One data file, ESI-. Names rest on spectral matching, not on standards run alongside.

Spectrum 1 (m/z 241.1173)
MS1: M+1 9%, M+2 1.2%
strong (>30%): 127.051 [C5H7N2O2- (loss of C6H10O2)] 145.061 [C5H9N2O3- (loss of C6H8O)]
medium (5-30%): 84.046 [C4H6NO- (loss of C7H11NO3)] 109.040 [C5H5N2O- (loss of C6H12O3)] 128.035 [C5H6NO3- (loss of C6H11NO)] 147.032 162.056 [C9H8NO2- (loss of C2H9NO2)] 165.055 [C9H9O3- (loss of C2H8N2O)]
weak (<5%): 101.073 128.055 146.066
Result: C11H17N2O4-; most likely C11H18N2O4 as [M-H]-. No structure assigned. Likely class: Carboxylic acids and derivatives. Estimated probability 0.98. Observed at 149 s. CE 15.
Structure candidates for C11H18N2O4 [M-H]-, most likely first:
- CCC=CCC(=O)NC(CCC(N)=O)C(=O)O (in silico): 12%
- other: 88%

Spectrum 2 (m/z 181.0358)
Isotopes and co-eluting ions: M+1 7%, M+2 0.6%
strong (>30%): 138.030 [C5H4N3O2- (loss of HNCO)] 181.036 [C6H5N4O3- precursor]
medium (5-30%): 69.010 [C2HN2O- (loss of C4H4N2O2)] 83.025 [C3H3N2O- (loss of C3H2N2O2)] 96.021 [C3H2N3O- (loss of C3H3NO2)] 110.035 [C4H4N3O- (loss of C2HNO2)] 122.023 138.056 139.034
weak (<5%): 94.029
Result: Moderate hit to 1-methyluric acid, O=c1[nH]c2[nH]c(=O)n(C)c(=O)c2[nH]1; C6H6N4O3 as [M-H]-. The formula is firmer than the structure. Belongs to Imidazopyrimidines. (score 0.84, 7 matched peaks). Observed at 100 s. CE 15.

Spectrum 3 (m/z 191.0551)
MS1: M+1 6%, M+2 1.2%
strong (>30%): 111.009 [C5H3O3- (loss of C2H8O3)] 191.056 [C7H11O6- precursor]
medium (5-30%): 85.029 [C4H5O2- (loss of C3H6O4)] 93.035 [C6H5O- (loss of CH6O5)] 96.959 109.029 [C6H5O2- (loss of CH6O4)] 111.043 127.039 [C6H7O3- (loss of CH2O2 + H2O)]
weak (<5%): 67.019 [C4H3O- (loss of C3H8O5)] 71.015 [C3H3O2- (loss of C4H8O4)] 72.992 [C2HO3- (loss of C5H10O3)] 73.029 [C3H5O2- (loss of C4H6O4)] 75.008 [C2H3O3- (loss of C5H8O3)] 79.957 86.933 87.009 [C3H3O3- (loss of C4H8O3)] 88.872 89.119 93.972 95.970 97.121 99.045 [C5H7O2- (loss of C2H4O4)] 113.023 120.832 125.047 127.045 129.022 137.024 [C7H5O3- (loss of 3 H2O)] 144.031 144.890 145.048 151.003 151.160 171.030 173.007 175.036
Result: The ion is C7H11O6-. Estimated probability 0.93. Observed at 47 s. CE 15.

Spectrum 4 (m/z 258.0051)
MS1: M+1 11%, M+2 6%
strong (>30%): 178.050 [C9H8NO3- (loss of SO3)]
medium (5-30%): 118.031 134.061 [C8H8NO- (loss of CO5S)] 150.055 [C8H8NO2- (loss of CO4S)] 162.015 163.028 176.032 258.004
weak (<5%): 118.028 119.051 121.029 135.031 160.041 [C9H6NO2- (loss of H2O4S)] 161.047 179.055
Result: C9H8NO6S-; most likely C9H9NO6S as [M-H]-. No structure assigned. Estimated probability 0.94. Observed at 92 s. CE 15.

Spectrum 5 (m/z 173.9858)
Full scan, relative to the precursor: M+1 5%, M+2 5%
strong (>30%): 94.030 [C5H4NO- (loss of SO3)]
medium (5-30%): 96.960 [HO4S- (loss of C5H3N)] 111.010 [C5H3O3- (loss of HNOS)] 120.021 132.066 141.869
weak (<5%): 95.029 95.034 143.894
Result: C5H4NO4S-; most likely C5H5NO4S as [M-H]-. No structure assigned. Estimated probability 0.91. Observed at 54 s. CE 15.

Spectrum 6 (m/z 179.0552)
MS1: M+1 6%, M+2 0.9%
strong (>30%): 85.030 [C4H5O2- (loss of C2H6O4)] 131.035 [C5H7O4- (loss of CH4O2)] 179.055 [C6H11O6- precursor]
medium (5-30%): 55.904 57.035 [C3H5O- (loss of C3H6O5)] 59.016 68.976 69.035 [C4H5O- (loss of C2H6O5)] 71.013 [C3H3O2- (loss of C3H8O4)] 74.962 83.013 [C4H3O2- (loss of C2H8O4)] 83.958 87.045 [C4H7O2- (loss of C2H4O4)] 88.994 95.908 97.030 [C5H5O2- (loss of CH6O4)] 99.009 [C4H3O3- (loss of C2H8O3)] 101.025 [C4H5O3- (loss of C2H6O3)] 101.873 110.883 114.920 116.956 118.020 122.074 124.144 125.023 132.952 139.076 142.104 142.994 143.182 147.897 161.043 161.047 164.798 171.880
Result: The ion is C6H11O6-. Estimated probability 0.92. Observed at 43 s. CE 15.

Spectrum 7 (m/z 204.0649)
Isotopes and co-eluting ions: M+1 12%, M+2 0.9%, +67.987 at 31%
strong (>30%): 103.055 [C8H7- (loss of C3H3NO3)] 130.066 [C9H8N- (loss of C2H2O3)] 160.076 [C10H10NO- (loss of CO2)]
medium (5-30%): 77.039 [C6H5- (loss of C5H5NO3)] 82.030 [C4H4NO- (loss of C7H6O2)] 86.869 95.889 104.058 115.055 [C9H7- (loss of C2H3NO3)] 117.060 117.071 [C9H9- (loss of C2HNO3)] 158.059 161.064 161.078
weak (<5%): 162.080
Result: The ion is C11H10NO3-. Estimated probability 1.00. Observed at 239 s. CE 15.

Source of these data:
Acquired on: Waters SYNAPT G2-S
